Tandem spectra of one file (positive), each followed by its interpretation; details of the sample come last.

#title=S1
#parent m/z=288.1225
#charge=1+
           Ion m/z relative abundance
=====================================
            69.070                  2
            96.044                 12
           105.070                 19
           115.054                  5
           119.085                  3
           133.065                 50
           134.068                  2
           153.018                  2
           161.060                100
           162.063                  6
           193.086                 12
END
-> Tentative composition C16H18NO4+. RT 3.0 min.
Assigned peaks: 193.086 = C11H13O3+ loss of C5H5NO; 161.060 = C10H9O2+; 133.065 = C9H9O+; 115.054 = C9H7+; 105.070 = C8H9+; 96.044 = C5H6NO+

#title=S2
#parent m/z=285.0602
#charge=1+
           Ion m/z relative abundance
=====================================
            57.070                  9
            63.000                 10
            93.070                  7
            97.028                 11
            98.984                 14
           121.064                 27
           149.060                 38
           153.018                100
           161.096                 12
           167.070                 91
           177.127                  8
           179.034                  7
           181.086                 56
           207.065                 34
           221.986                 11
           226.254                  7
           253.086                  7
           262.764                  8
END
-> Tentative composition C12H13O8+. RT 3.0 min.
Assigned peaks: 207.065 = C11H11O4+ loss of CH2O4; 179.034 = C9H7O4+; 167.070 = C9H11O3+; 153.018 = C7H5O4+; 149.060 = C9H9O2+; 121.064 = C8H9O+; 97.028 = C5H5O2+; 93.070 = C7H9+; 57.070 = C4H9+

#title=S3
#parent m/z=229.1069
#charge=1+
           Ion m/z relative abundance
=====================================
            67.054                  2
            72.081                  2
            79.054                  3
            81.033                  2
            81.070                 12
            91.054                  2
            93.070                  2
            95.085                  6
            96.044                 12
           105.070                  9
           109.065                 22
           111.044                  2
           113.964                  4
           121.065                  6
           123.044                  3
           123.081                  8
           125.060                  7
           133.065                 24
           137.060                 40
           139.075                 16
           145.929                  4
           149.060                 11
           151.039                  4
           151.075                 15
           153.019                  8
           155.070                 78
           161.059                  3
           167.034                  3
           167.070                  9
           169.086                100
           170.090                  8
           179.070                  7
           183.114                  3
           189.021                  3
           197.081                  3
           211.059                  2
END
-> Likely formula C11H16O5 ([M+H]+, ion C11H17O5+). RT 3.0 min.
Assigned peaks: 179.070 = C10H11O3+ loss of CH6O2; 169.086 = C9H13O3+ loss of C2H4O2; 167.070 = C9H11O3+ loss of C2H6O2; 155.070 = C8H11O3+ loss of C3H6O2; 151.075 = C9H11O2+ loss of C2H6O3; 149.060 = C9H9O2+ loss of C2H8O3; 139.075 = C8H11O2+ loss of C3H6O3; 137.060 = C8H9O2+ loss of C3H8O3; 133.065 = C9H9O+ loss of C2H8O4; 125.060 = C7H9O2+; 123.081 = C8H11O+; 121.065 = C8H9O+; 109.065 = C7H9O+; 105.070 = C8H9+; 95.085 = C7H11+; 81.070 = C6H9+

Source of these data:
The study covers: Bacteria, Fungi
Acquired on: Q Exactive Plus
Sample metadata: material: wood shavings extract; extract: 50% methanol soak; method: reverse phase LC-MS/MS, Q Exactive Plus
Project: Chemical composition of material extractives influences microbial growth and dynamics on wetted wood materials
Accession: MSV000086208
